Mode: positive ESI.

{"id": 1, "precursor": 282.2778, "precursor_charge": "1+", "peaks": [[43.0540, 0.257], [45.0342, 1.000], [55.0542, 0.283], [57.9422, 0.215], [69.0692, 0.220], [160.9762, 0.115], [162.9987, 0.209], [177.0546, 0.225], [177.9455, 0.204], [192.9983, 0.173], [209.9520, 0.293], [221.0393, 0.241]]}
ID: Composition C18H36NO+; not identified further. RT 1411 s. CE 20.
Peaks:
  43.0540 = C3H7+
  45.0342 = C2H5O+
  55.0542 = C4H7+
  69.0692 = C5H9+

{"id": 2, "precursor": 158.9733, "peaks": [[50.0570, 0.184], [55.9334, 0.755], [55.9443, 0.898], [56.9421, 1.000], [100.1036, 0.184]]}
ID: Not annotated. RT 1413 s. CE 20.

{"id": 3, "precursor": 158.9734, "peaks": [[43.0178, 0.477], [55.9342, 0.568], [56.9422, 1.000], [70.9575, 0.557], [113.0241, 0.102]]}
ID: Unassigned. RT 1415 s. CE 20.

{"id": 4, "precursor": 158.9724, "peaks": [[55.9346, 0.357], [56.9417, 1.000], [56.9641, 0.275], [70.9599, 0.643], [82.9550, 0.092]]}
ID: Unknown. RT 1421 s. CE 20.

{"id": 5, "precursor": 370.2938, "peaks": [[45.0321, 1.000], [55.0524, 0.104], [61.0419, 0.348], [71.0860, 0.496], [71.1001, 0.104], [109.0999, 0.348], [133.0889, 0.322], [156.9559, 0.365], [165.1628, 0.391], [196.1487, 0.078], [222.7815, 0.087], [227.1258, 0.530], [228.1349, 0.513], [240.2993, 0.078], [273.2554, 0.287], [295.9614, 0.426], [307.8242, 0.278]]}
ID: Unknown. RT 1423 s. CE 20.

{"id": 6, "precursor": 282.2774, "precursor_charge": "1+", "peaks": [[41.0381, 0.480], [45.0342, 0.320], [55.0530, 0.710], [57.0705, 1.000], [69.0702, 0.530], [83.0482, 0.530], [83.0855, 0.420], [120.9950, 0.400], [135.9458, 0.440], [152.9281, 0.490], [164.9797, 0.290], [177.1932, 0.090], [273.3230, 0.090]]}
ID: Composition C18H36NO+; not identified further. RT 1424 s. CE 20.
Peaks:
  41.0381 = C3H5+
  45.0342 = C2H5O+
  55.0530 = C4H7+
  57.0705 = C4H9+
  69.0702 = C5H9+
  83.0482 = C5H7O+
  83.0855 = C6H11+

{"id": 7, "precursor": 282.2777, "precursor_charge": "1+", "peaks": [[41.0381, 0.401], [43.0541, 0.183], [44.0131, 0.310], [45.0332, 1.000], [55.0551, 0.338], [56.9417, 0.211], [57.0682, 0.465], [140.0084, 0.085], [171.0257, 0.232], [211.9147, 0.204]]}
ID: Composition C18H36NO+; not identified further. RT 1426 s. CE 20.
Peaks:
  41.0381 = C3H5+
  43.0541 = C3H7+
  44.0131 = CH2NO+
  45.0332 = C2H5O+

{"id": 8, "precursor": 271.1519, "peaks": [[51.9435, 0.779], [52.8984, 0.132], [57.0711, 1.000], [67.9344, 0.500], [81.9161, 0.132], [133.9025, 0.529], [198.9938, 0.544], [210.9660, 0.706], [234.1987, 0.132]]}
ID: Not annotated. RT 1427 s. CE 20.

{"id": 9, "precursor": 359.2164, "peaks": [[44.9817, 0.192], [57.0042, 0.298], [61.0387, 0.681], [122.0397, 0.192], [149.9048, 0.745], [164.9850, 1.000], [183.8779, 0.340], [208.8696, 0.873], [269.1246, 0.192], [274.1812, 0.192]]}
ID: Unassigned. RT 1432 s. CE 20.

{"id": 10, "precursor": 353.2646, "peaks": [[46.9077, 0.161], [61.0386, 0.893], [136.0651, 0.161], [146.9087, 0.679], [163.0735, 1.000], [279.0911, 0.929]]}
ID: No confident match or formula. RT 1432 s. CE 20.

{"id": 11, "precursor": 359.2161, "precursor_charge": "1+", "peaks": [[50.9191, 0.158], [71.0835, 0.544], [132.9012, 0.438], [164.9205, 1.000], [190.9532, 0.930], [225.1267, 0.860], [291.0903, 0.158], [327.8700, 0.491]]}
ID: Unassigned. RT 1433 s. CE 20.

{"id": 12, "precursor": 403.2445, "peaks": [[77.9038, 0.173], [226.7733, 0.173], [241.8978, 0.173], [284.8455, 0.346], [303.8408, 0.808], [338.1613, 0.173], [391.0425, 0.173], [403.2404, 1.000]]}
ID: Unknown. RT 1434 s. CE 20.

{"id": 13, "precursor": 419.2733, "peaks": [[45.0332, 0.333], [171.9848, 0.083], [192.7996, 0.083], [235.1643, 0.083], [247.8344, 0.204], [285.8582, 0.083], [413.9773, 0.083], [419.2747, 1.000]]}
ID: Not annotated. RT 1435 s. CE 20.

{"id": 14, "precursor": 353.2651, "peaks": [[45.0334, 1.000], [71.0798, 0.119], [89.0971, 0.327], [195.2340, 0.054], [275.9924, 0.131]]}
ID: Unknown. RT 1437 s. CE 20.

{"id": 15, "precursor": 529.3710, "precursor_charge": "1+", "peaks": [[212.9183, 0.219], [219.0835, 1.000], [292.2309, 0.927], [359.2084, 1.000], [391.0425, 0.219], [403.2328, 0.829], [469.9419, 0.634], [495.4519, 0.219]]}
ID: No annotation. RT 1441 s. CE 20.

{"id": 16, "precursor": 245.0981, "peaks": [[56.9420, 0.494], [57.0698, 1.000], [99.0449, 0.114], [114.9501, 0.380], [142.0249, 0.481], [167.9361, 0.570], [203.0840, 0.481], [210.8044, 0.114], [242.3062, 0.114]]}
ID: No annotation. RT 1446 s. CE 20.

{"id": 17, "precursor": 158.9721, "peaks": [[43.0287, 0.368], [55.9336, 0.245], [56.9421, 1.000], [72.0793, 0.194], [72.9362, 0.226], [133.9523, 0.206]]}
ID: Unassigned. RT 1448 s. CE 20.

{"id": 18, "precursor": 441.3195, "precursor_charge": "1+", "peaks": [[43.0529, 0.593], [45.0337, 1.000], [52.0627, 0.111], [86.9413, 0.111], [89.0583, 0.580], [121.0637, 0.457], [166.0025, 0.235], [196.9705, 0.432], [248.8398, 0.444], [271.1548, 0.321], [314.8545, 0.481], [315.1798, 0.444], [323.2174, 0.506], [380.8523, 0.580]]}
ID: No annotation. RT 1453 s. CE 20.

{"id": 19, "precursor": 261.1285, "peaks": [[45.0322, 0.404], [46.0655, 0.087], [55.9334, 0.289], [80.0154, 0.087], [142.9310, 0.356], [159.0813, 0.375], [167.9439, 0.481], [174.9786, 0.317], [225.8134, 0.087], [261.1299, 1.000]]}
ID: No confident match or formula. RT 1461 s. CE 20.

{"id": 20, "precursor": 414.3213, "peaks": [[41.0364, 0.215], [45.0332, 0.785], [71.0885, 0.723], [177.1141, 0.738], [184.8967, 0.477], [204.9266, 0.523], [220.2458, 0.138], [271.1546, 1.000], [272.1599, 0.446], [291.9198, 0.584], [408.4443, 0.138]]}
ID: Not annotated. RT 1465 s. CE 20.

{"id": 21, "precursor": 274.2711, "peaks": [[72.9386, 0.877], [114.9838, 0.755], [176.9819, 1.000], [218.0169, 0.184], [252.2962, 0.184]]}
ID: No confident match or formula. RT 1467 s. CE 20.

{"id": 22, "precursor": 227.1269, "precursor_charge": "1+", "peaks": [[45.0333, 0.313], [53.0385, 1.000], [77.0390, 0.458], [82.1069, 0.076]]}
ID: Composition C12H19O4+; not identified further. RT 1472 s. CE 20.
Peaks:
  45.0333 = C2H5O+
  53.0385 = C4H5+
  77.0390 = C6H5+

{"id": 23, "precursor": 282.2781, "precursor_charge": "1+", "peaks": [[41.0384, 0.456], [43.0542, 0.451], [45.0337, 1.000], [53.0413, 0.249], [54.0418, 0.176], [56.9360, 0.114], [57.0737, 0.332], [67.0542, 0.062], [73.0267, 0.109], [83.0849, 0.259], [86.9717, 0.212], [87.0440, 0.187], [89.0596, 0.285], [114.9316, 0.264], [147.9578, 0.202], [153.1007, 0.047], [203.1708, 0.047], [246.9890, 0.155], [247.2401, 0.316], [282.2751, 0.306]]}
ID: Composition C18H36NO+; not identified further. RT 1473 s. CE 20.
Peaks:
  41.0384 = C3H5+
  43.0542 = C3H7+
  45.0337 = C2H5O+
  67.0542 = C5H7+
  83.0849 = C6H11+
  247.2401 = C18H31+
  282.2751 = C18H36NO+ (precursor)

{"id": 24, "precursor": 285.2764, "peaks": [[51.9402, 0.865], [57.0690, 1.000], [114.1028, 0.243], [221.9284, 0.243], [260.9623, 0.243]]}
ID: Unknown. RT 1475 s. CE 20.

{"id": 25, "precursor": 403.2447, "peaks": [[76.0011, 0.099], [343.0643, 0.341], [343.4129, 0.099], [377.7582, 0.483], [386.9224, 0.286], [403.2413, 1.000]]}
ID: Unknown. RT 1477 s. CE 20.

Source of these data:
Organism or sample type: Homo sapiens
Acquired on: Bruker TIMS tof MS
Sample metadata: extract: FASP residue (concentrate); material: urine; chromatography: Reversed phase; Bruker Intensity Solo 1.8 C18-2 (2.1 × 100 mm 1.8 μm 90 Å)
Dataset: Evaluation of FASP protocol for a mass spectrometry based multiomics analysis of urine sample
